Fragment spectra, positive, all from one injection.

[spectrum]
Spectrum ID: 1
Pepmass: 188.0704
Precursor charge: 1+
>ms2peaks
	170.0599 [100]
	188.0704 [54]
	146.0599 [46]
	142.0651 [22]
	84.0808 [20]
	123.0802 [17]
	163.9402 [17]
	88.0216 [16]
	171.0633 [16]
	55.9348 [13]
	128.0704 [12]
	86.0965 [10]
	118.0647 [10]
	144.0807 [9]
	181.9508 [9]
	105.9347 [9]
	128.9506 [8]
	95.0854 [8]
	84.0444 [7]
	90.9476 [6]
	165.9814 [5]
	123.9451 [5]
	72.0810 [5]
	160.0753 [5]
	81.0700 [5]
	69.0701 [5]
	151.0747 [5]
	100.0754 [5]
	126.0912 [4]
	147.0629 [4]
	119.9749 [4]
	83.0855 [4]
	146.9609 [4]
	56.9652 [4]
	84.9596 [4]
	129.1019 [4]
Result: The ion is C11H10NO2+. Estimated probability 1.00. RT 92 s.
Assigned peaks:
  188.0704 = precursor
  170.0599 = C11H8NO+
  160.0753 = C10H10NO+
  146.0599 = C9H8NO+
  144.0807 = C10H10N+
  142.0651 = C10H8N+
  118.0647 = C8H8N+
  84.0444 = C4H6NO+

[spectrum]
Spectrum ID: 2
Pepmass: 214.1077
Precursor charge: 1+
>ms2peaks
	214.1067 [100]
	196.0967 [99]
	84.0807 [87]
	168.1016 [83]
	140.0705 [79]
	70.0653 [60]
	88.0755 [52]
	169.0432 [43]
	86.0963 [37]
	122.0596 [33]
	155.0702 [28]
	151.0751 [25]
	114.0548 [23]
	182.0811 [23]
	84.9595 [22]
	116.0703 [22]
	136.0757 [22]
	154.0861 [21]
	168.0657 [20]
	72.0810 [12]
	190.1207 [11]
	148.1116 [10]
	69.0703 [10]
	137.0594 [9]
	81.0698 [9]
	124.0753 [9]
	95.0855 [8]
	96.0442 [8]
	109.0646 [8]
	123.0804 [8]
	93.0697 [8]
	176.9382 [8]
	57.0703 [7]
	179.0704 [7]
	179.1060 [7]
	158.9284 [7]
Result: C10H16NO4+; most likely C10H15NO4 as [M+H]+. No structure assigned. Estimated probability 0.80. RT 76 s.
Chance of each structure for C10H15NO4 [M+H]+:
  kainic acid, C=C(C)C1CNC(C(=O)O)C1CC(=O)O, p=7%
  1-(3-oxopentanoyl)pyrrolidine-2-carboxylic acid, CCC(=O)CC(=O)N1CCCC1C(=O)O, p=3%
  not listed, p=90%
Assigned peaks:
  214.1067 = precursor
  196.0967 = C10H14NO3+
  182.0811 = C9H12NO3+
  179.0704 = C10H11O3+
  168.1016 = C9H14NO2+
  168.0657 = C8H10NO3+
  155.0702 = C8H11O3+
  154.0861 = C8H12NO2+
  151.0751 = C9H11O2+
  140.0705 = C7H10NO2+
  137.0594 = C8H9O2+
  136.0757 = C8H10NO+
  124.0753 = C7H10NO+
  123.0804 = C8H11O+
  122.0596 = C7H8NO+
  116.0703 = C5H10NO2+
  114.0548 = C5H8NO2+
  109.0646 = C7H9O+
  96.0442 = C5H6NO+
  95.0855 = C7H11+
  93.0697 = C7H9+
  88.0755 = C4H10NO+
  86.0963 = C5H12N+
  84.0807 = C5H10N+
  81.0698 = C6H9+
  72.0810 = C4H10N+
  70.0653 = C4H8N+
  69.0703 = C5H9+
  57.0703 = C4H9+

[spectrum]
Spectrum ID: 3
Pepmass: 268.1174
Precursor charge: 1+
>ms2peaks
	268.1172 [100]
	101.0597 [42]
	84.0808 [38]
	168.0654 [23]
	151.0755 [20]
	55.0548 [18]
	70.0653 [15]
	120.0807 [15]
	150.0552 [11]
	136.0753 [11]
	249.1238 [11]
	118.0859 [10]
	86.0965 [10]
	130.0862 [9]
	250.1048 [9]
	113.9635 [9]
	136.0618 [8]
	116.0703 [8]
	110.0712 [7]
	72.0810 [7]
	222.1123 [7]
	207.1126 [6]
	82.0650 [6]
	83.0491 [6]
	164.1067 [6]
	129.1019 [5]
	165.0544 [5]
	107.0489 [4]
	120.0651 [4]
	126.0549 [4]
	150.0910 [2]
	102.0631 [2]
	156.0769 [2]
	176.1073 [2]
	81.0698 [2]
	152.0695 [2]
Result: C13H18NO5+; most likely C13H17NO5 as [M+H]+. No structure assigned. Estimated probability 0.81. RT 83 s.
Assigned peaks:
  268.1172 = precursor
  222.1123 = C12H16NO3+
  176.1073 = C11H14NO+
  168.0654 = C8H10NO3+
  165.0544 = C9H9O3+
  164.1067 = C10H14NO+
  152.0695 = C8H10NO2+
  151.0755 = C9H11O2+
  150.0910 = C9H12NO+
  150.0552 = C8H8NO2+
  136.0753 = C8H10NO+
  126.0549 = C6H8NO2+
  118.0859 = C5H12NO2+
  116.0703 = C5H10NO2+
  107.0489 = C7H7O+
  101.0597 = C5H9O2+
  86.0965 = C5H12N+
  84.0808 = C5H10N+
  83.0491 = C5H7O+
  82.0650 = C5H8N+
  81.0698 = C6H9+
  72.0810 = C4H10N+
  70.0653 = C4H8N+
  55.0548 = C4H7+

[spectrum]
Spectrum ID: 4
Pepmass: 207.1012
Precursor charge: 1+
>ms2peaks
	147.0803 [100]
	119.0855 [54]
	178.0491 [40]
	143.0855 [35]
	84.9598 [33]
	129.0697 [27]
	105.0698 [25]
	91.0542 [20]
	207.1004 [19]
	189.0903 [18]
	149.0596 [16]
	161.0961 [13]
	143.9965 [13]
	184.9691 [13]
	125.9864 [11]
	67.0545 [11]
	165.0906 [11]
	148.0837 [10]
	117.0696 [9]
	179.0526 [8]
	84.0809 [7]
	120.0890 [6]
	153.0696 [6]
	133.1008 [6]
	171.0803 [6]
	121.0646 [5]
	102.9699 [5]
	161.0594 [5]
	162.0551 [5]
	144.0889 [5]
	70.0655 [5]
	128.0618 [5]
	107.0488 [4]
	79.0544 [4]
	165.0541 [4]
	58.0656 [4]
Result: The ion is C12H15O3+. Estimated probability 1.00. RT 83 s.
Chance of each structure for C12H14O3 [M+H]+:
  CC(=O)C=CC=CC=CC1CCC(=O)O1 (in silico), p=6%
  1,5,5a,6,7,8a,9,9a-octahydroazuleno[6,7-b]furan-2,8-dione, O=C1CC2CC3C(=O)CCC3CC=C2O1, p=6%
  not listed, p=88%
Assigned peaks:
  207.1004 = precursor
  189.0903 = C12H13O2+
  171.0803 = C12H11O+
  165.0906 = C10H13O2+
  161.0961 = C11H13O+
  161.0594 = C10H9O2+
  153.0696 = C12H9+
  149.0596 = C9H9O2+
  147.0803 = C10H11O+
  143.0855 = C11H11+
  133.1008 = C10H13+
  129.0697 = C10H9+
  121.0646 = C8H9O+
  119.0855 = C9H11+
  117.0696 = C9H9+
  107.0488 = C7H7O+
  105.0698 = C8H9+
  91.0542 = C7H7+
  67.0545 = C5H7+

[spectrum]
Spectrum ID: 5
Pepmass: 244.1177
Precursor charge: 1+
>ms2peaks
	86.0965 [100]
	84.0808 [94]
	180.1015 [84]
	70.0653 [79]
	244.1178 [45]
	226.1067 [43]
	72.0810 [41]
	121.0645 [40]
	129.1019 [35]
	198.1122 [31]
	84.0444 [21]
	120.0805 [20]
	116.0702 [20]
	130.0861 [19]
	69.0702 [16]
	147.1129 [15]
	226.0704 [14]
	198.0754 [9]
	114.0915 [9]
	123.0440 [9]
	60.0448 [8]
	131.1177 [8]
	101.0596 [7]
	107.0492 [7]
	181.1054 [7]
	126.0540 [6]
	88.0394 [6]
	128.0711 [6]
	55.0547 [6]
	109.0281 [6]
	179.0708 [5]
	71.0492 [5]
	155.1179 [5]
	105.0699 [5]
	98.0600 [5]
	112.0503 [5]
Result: C11H18NO5+; most likely C11H17NO5 as [M+H]+. No structure assigned. Likely class: Carboxylic acids and derivatives. Estimated probability 0.81. RT 79 s.
Chance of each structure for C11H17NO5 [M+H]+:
  CC(C)C(NC(=O)CC=CCC(=O)O)C(=O)O (in silico), p=16%
  not listed, p=84%
Assigned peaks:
  244.1178 = precursor
  226.1067 = C11H16NO4+
  198.1122 = C10H16NO3+
  198.0754 = C9H12NO4+
  180.1015 = C10H14NO2+
  179.0708 = C10H11O3+
  128.0711 = C6H10NO2+
  126.0540 = C6H8NO2+
  123.0440 = C7H7O2+
  121.0645 = C8H9O+
  116.0702 = C5H10NO2+
  114.0915 = C6H12NO+
  109.0281 = C6H5O2+
  107.0492 = C7H7O+
  105.0699 = C8H9+
  101.0596 = C5H9O2+
  98.0600 = C5H8NO+
  88.0394 = C3H6NO2+
  86.0965 = C5H12N+
  84.0808 = C5H10N+
  84.0444 = C4H6NO+
  72.0810 = C4H10N+
  71.0492 = C4H7O+
  70.0653 = C4H8N+
  69.0702 = C5H9+
  60.0448 = C2H6NO+
  55.0547 = C4H7+

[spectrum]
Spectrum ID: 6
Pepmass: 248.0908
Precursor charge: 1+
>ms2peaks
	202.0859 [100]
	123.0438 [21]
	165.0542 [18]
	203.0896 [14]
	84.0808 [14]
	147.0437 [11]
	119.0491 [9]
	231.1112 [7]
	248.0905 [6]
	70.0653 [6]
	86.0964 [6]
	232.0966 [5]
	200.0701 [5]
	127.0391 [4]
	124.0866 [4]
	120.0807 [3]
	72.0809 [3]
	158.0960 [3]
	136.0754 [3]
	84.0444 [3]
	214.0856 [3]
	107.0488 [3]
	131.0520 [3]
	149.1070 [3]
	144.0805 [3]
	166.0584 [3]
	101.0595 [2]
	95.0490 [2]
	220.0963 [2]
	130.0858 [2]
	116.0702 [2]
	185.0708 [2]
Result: C13H14NO4+; most likely C13H13NO4 as [M+H]+. No structure assigned. Estimated probability 0.84. RT 69 s.
Chance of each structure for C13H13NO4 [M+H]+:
  2-(but-2-ynoylamino)-3-(4-hydroxyphenyl)propanoic acid, CC#CC(=O)NC(Cc1ccc(O)cc1)C(=O)O, p=40%
  not listed, p=60%
Assigned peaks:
  248.0905 = precursor
  202.0859 = C12H12NO2+
  200.0701 = C12H10NO2+
  165.0542 = C9H9O3+
  147.0437 = C9H7O2+
  127.0391 = C6H7O3+
  123.0438 = C7H7O2+
  119.0491 = C8H7O+
  84.0808 = C5H10N+
  70.0653 = C4H8N+

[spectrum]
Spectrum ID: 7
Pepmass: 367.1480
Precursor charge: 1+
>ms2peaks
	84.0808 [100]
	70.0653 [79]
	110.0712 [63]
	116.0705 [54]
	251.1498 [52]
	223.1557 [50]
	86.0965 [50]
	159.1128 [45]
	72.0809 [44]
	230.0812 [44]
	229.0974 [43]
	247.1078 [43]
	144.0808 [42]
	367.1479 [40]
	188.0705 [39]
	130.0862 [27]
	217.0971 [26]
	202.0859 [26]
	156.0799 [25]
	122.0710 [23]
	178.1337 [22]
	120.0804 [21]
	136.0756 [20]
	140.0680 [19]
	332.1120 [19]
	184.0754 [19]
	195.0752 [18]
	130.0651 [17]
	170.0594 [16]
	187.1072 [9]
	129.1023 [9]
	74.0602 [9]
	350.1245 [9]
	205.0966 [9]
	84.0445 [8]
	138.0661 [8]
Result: C17H23N2O7+; most likely C17H22N2O7 as [M+H]+. No structure assigned. Estimated probability 0.91. RT 67 s.
Chance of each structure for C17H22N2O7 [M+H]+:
  Tryptophan 2-C-mannoside, NC(Cc1c(C2OC(CO)C(O)C(O)C2O)[nH]c2ccccc12)C(=O)O, p=10%
  not listed, p=90%
Assigned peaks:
  367.1479 = precursor
  350.1245 = C17H20NO7+
  332.1120 = C17H18NO6+
  247.1078 = C13H15N2O3+
  230.0812 = C13H12NO3+
  229.0974 = C13H13N2O2+
  223.1557 = C13H21NO2+•
  217.0971 = C12H13N2O2+
  205.0966 = C11H13N2O2+
  202.0859 = C12H12NO2+
  195.0752 = C9H11N2O3+
  188.0705 = C11H10NO2+
  187.1072 = C8H15N2O3+
  184.0754 = C12H10NO+
  178.1337 = C12H18O+•
  170.0594 = C11H8NO+
  159.1128 = C7H15N2O2+
  156.0799 = C11H10N+
  144.0808 = C10H10N+
  136.0756 = C8H10NO+
  130.0651 = C9H8N+
  129.1023 = C6H13N2O+
  116.0705 = C5H10NO2+
  86.0965 = C5H12N+
  84.0808 = C5H10N+
  84.0445 = C4H6NO+
  74.0602 = C3H8NO+
  72.0809 = C4H10N+
  70.0653 = C4H8N+

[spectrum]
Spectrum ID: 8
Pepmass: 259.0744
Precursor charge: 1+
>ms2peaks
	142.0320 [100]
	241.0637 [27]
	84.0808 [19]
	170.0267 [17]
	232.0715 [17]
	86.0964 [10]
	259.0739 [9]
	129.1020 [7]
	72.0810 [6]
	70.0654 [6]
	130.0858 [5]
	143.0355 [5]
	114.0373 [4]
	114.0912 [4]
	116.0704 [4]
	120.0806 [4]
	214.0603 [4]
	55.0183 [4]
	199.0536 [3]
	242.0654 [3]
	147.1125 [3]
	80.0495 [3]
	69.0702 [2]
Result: C10H15N2O4S+; most likely C10H14N2O4S as [M+H]+. No structure assigned. Likely class: Carboxylic acids and derivatives. Estimated probability 0.71. RT 80 s.
Assigned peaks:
  259.0739 = precursor
  241.0637 = C10H13N2O3S+
  170.0267 = C7H8NO2S+
  142.0320 = C6H8NOS+
  129.1020 = C6H13N2O+
  116.0704 = C5H10NO2+
  114.0912 = C6H12NO+
  114.0373 = C5H8NS+
  86.0964 = C5H12N+
  84.0808 = C5H10N+
  72.0810 = C4H10N+
  70.0654 = C4H8N+

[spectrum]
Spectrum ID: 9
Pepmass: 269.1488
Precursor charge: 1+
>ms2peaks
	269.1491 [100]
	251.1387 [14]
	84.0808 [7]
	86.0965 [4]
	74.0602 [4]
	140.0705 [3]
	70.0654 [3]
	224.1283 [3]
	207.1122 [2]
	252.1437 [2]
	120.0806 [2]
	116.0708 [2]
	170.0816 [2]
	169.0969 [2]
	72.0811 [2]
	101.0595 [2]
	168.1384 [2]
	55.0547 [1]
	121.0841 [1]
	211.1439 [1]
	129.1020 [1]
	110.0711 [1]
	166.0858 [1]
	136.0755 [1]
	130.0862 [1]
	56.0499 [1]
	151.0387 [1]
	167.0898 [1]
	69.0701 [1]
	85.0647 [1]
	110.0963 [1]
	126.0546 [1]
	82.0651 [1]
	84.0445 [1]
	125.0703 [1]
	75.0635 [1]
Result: The ion is C13H21N2O4+. Estimated probability 0.92. RT 61 s.
Assigned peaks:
  269.1491 = precursor
  251.1387 = C13H19N2O3+
  224.1283 = C12H18NO3+
  211.1439 = C11H19N2O2+
  207.1122 = C11H15N2O2+
  170.0816 = C8H12NO3+
  169.0969 = C8H13N2O2+
  168.1384 = C10H18NO+
  166.0858 = C9H12NO2+
  151.0387 = C8H7O3+
  140.0705 = C7H10NO2+
  136.0755 = C8H10NO+
  129.1020 = C6H13N2O+
  126.0546 = C6H8NO2+
  125.0703 = C6H9N2O+
  116.0708 = C5H10NO2+
  110.0963 = C7H12N+
  101.0595 = C5H9O2+
  86.0965 = C5H12N+
  85.0647 = C5H9O+
  84.0808 = C5H10N+
  84.0445 = C4H6NO+
  82.0651 = C5H8N+
  74.0602 = C3H8NO+
  72.0811 = C4H10N+
  70.0654 = C4H8N+
  69.0701 = C5H9+
  56.0499 = C3H6N+
  55.0547 = C4H7+

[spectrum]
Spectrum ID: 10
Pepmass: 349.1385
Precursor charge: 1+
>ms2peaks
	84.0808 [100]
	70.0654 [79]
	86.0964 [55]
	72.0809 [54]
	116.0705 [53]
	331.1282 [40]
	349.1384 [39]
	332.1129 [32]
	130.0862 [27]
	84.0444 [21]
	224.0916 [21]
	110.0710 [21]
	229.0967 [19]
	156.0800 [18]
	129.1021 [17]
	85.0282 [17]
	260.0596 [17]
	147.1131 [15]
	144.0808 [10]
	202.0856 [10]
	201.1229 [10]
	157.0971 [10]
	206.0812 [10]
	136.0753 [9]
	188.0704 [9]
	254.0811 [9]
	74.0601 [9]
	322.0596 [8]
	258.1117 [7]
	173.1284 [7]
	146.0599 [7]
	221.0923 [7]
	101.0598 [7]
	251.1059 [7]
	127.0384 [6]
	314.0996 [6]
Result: C17H21N2O6+ fits the precursor and fragments; [M+H]+ of C17H20N2O6. Structure not assigned. RT 79 s.
Assigned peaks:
  349.1384 = precursor
  332.1129 = C17H18NO6+
  331.1282 = C17H19N2O5+
  314.0996 = C17H16NO5+
  258.1117 = C15H16NO3+
  254.0811 = C15H12NO3+
  229.0967 = C13H13N2O2+
  224.0916 = C11H14NO4+
  221.0923 = C11H13N2O3+
  206.0812 = C11H12NO3+
  202.0856 = C12H12NO2+
  201.1229 = C9H17N2O3+
  188.0704 = C11H10NO2+
  157.0971 = C7H13N2O2+
  156.0800 = C11H10N+
  147.1131 = C6H15N2O2+
  146.0599 = C9H8NO+
  144.0808 = C10H10N+
  136.0753 = C8H10NO+
  129.1021 = C6H13N2O+
  127.0384 = C6H7O3+
  116.0705 = C5H10NO2+
  101.0598 = C5H9O2+
  86.0964 = C5H12N+
  85.0282 = C4H5O2+
  84.0808 = C5H10N+
  84.0444 = C4H6NO+
  74.0601 = C3H8NO+
  72.0809 = C4H10N+
  70.0654 = C4H8N+

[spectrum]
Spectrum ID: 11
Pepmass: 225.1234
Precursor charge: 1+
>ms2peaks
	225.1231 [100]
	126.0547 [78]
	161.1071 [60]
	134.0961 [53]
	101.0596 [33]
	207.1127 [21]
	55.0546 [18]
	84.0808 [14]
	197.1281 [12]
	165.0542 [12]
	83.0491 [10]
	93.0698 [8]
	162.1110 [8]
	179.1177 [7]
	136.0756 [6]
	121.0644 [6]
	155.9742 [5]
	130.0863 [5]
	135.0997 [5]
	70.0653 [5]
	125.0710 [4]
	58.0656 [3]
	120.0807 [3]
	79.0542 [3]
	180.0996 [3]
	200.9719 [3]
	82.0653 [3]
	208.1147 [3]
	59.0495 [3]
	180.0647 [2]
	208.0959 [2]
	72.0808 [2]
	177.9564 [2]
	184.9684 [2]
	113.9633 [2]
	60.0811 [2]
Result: The ion is C11H17N2O3+. Estimated probability 0.98. RT 78 s.
Assigned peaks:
  225.1231 = precursor
  207.1127 = C11H15N2O2+
  197.1281 = C10H17N2O2+
  179.1177 = C10H15N2O+
  165.0542 = C9H9O3+
  161.1071 = C10H13N2+
  136.0756 = C8H10NO+
  134.0961 = C9H12N+
  126.0547 = C6H8NO2+
  125.0710 = C6H9N2O+
  121.0644 = C8H9O+
  101.0596 = C5H9O2+
  93.0698 = C7H9+
  84.0808 = C5H10N+
  83.0491 = C5H7O+
  79.0542 = C6H7+
  70.0653 = C4H8N+
  58.0656 = C3H8N+
  55.0546 = C4H7+

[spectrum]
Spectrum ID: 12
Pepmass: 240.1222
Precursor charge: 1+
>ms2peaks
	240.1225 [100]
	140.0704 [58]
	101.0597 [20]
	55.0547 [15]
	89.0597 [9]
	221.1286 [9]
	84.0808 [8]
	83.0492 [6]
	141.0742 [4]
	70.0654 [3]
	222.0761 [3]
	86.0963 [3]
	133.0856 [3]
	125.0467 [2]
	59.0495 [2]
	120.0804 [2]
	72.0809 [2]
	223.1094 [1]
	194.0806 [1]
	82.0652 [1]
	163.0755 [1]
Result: The ion is C12H18NO4+. Estimated probability 0.99. RT 68 s.
Chance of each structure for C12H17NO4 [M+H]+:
  CCc1c(O)c(=O)ccn1CCCCC(=O)O (in silico), p=17%
  not listed, p=83%
Assigned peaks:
  240.1225 = precursor
  140.0704 = C7H10NO2+
  133.0856 = C6H13O3+
  101.0597 = C5H9O2+
  89.0597 = C4H9O2+
  86.0963 = C5H12N+
  84.0808 = C5H10N+
  83.0492 = C5H7O+
  70.0654 = C4H8N+
  55.0547 = C4H7+

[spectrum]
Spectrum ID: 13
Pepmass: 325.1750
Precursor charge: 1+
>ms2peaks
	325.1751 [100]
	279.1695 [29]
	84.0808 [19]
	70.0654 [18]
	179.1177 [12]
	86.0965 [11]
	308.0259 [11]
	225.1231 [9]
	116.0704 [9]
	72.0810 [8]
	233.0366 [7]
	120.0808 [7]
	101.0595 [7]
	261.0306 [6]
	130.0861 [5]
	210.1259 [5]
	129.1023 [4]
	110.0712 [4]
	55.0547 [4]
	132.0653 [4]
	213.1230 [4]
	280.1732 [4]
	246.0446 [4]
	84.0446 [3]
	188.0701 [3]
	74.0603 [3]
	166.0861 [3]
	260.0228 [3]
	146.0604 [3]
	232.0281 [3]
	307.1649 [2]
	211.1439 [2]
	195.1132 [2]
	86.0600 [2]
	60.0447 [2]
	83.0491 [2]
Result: Ion formula probably C16H25N2O5+. This ion alone may not settle the call. Estimated probability 0.57. RT 91 s.
Assigned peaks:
  325.1751 = precursor
  307.1649 = C16H23N2O4+
  279.1695 = C15H23N2O3+
  225.1231 = C11H17N2O3+
  213.1230 = C10H17N2O3+
  211.1439 = C11H19N2O2+
  210.1259 = C12H18O3+•
  195.1132 = C10H15N2O2+
  179.1177 = C10H15N2O+
  166.0861 = C9H12NO2+
  146.0604 = C9H8NO+
  132.0653 = C5H10NO3+
  129.1023 = C6H13N2O+
  116.0704 = C5H10NO2+
  101.0595 = C5H9O2+
  86.0965 = C5H12N+
  86.0600 = C4H8NO+
  84.0808 = C5H10N+
  84.0446 = C4H6NO+
  83.0491 = C5H7O+
  74.0603 = C3H8NO+
  72.0810 = C4H10N+
  70.0654 = C4H8N+
  60.0447 = C2H6NO+
  55.0547 = C4H7+

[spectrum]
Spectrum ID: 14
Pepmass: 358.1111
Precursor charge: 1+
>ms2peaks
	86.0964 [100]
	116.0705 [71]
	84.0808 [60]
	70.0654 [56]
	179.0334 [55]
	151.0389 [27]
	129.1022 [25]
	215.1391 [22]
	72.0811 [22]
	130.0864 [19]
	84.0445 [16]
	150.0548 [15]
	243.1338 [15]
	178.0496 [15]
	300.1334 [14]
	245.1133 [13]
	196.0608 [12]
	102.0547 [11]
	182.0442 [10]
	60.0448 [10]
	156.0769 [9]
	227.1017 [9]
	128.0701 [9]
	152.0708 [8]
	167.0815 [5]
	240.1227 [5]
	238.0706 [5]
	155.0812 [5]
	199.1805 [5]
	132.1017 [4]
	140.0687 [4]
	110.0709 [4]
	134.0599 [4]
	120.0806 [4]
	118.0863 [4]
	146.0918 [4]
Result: The ion is C15H20NO9+. Estimated probability 0.91. RT 68 s.
Assigned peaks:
  240.1227 = C12H18NO4+
  238.0706 = C11H12NO5+
  196.0608 = C9H10NO4+
  182.0442 = C8H8NO4+
  179.0334 = C9H7O4+
  178.0496 = C9H8NO3+
  152.0708 = C8H10NO2+
  151.0389 = C8H7O3+
  150.0548 = C8H8NO2+
  132.1017 = C6H14NO2+
  128.0701 = C6H10NO2+
  116.0705 = C5H10NO2+
  102.0547 = C4H8NO2+
  86.0964 = C5H12N+
  84.0808 = C5H10N+
  84.0445 = C4H6NO+
  72.0811 = C4H10N+
  70.0654 = C4H8N+
  60.0448 = C2H6NO+

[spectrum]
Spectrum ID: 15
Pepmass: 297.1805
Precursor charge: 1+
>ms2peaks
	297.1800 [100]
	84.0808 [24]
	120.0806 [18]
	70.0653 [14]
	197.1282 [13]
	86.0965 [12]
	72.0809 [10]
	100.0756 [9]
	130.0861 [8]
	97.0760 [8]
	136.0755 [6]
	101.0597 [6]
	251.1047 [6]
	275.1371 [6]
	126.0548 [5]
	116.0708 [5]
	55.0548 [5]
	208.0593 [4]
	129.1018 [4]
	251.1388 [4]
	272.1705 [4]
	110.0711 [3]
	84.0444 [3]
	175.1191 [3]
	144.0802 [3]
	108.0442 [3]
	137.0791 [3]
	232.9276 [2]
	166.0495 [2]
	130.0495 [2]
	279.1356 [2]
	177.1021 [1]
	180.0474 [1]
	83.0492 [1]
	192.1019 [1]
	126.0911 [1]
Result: The ion is C15H25N2O4+. Estimated probability 0.97. RT 85 s.
Assigned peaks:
  297.1800 = precursor
  251.1388 = C13H19N2O3+
  197.1282 = C10H17N2O2+
  192.1019 = C11H14NO2+
  177.1021 = C10H13N2O+
  166.0495 = C8H8NO3+
  144.0802 = C10H10N+
  136.0755 = C8H10NO+
  130.0495 = C5H8NO3+
  129.1018 = C6H13N2O+
  126.0911 = C7H12NO+
  126.0548 = C6H8NO2+
  116.0708 = C5H10NO2+
  108.0442 = C6H6NO+
  101.0597 = C5H9O2+
  100.0756 = C5H10NO+
  97.0760 = C5H9N2+
  86.0965 = C5H12N+
  84.0808 = C5H10N+
  84.0444 = C4H6NO+
  83.0492 = C5H7O+
  72.0809 = C4H10N+
  70.0653 = C4H8N+
  55.0548 = C4H7+

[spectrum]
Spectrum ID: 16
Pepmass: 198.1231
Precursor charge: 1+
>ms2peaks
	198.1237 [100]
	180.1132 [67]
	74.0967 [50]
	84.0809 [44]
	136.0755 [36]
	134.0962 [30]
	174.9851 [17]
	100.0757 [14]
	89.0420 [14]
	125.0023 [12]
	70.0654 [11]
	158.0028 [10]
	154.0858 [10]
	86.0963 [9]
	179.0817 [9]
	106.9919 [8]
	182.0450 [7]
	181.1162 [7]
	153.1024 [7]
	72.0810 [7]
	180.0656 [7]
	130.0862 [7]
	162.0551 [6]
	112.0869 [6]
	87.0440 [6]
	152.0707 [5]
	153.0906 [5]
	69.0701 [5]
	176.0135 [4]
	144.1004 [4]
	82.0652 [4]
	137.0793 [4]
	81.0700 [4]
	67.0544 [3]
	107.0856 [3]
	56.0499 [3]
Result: C9H16N3O2+; most likely C9H15N3O2 as [M+H]+. No structure assigned. Estimated probability 0.83. RT 60 s.
Chance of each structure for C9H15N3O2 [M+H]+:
  2-amino-6-imidazol-1-ylhexanoic acid, NC(CCCCn1ccnc1)C(=O)O, p=11%
  not listed, p=89%
Assigned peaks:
  198.1237 = precursor
  180.1132 = C9H14N3O+
  154.0858 = C8H12NO2+
  153.1024 = C8H13N2O+
  152.0707 = C8H10NO2+
  136.0755 = C8H10NO+
  112.0869 = C5H10N3+
  107.0856 = C8H11+
  100.0757 = C5H10NO+
  87.0440 = C4H7O2+
  86.0963 = C5H12N+
  84.0809 = C5H10N+
  82.0652 = C5H8N+
  81.0700 = C6H9+
  74.0967 = C4H12N+
  72.0810 = C4H10N+
  70.0654 = C4H8N+
  69.0701 = C5H9+
  67.0544 = C5H7+

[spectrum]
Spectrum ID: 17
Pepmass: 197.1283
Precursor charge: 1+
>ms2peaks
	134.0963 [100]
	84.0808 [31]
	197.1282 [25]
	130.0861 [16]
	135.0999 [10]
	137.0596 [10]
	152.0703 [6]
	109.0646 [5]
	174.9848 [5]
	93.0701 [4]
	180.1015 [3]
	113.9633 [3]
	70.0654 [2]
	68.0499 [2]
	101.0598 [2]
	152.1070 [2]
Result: The ion is C10H17N2O2+. Likely class: Carboxylic acids and derivatives. Estimated probability 0.99. RT 88 s.
Assigned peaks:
  197.1282 = precursor
  152.0703 = C8H10NO2+
  137.0596 = C8H9O2+
  134.0963 = C9H12N+
  109.0646 = C7H9O+
  84.0808 = C5H10N+

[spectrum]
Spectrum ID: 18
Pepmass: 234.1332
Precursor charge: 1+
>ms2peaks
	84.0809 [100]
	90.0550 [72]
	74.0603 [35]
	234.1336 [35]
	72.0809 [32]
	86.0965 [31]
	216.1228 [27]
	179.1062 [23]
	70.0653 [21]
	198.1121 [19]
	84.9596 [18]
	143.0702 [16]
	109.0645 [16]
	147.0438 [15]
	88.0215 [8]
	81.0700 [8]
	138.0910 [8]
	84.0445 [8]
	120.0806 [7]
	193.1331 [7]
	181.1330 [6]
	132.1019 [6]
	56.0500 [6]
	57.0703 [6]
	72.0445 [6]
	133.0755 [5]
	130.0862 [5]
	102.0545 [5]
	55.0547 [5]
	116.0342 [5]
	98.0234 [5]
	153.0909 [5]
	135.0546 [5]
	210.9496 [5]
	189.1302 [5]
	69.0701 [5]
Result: C10H20NO5+; most likely C10H19NO5 as [M+H]+. No structure assigned. Estimated probability 0.94. RT 77 s.
Chance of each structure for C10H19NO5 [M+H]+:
  CC(O)C(C)(C)C(O)C(=O)NCCC(=O)O, p=45%
  not listed, p=55%
Assigned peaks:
  234.1336 = precursor
  216.1228 = C10H18NO4+
  198.1121 = C10H16NO3+
  153.0909 = C9H13O2+
  143.0702 = C7H11O3+
  138.0910 = C8H12NO+
  132.1019 = C6H14NO2+
  116.0342 = C4H6NO3+
  109.0645 = C7H9O+
  102.0545 = C4H8NO2+
  98.0234 = C4H4NO2+
  90.0550 = C3H8NO2+
  86.0965 = C5H12N+
  84.0809 = C5H10N+
  84.0445 = C4H6NO+
  81.0700 = C6H9+
  74.0603 = C3H8NO+
  72.0809 = C4H10N+
  72.0445 = C3H6NO+
  70.0653 = C4H8N+
  69.0701 = C5H9+
  57.0703 = C4H9+
  56.0500 = C3H6N+
  55.0547 = C4H7+

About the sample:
Sample origin: Mus musculus
Mass spectrometer: Q Exactive
Preparation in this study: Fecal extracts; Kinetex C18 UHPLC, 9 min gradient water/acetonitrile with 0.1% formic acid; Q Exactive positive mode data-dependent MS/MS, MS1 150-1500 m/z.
Material: feces
Strain: C57BL/6N
Method: C18 UHPLC, Q Exactive, positive mode
Dataset: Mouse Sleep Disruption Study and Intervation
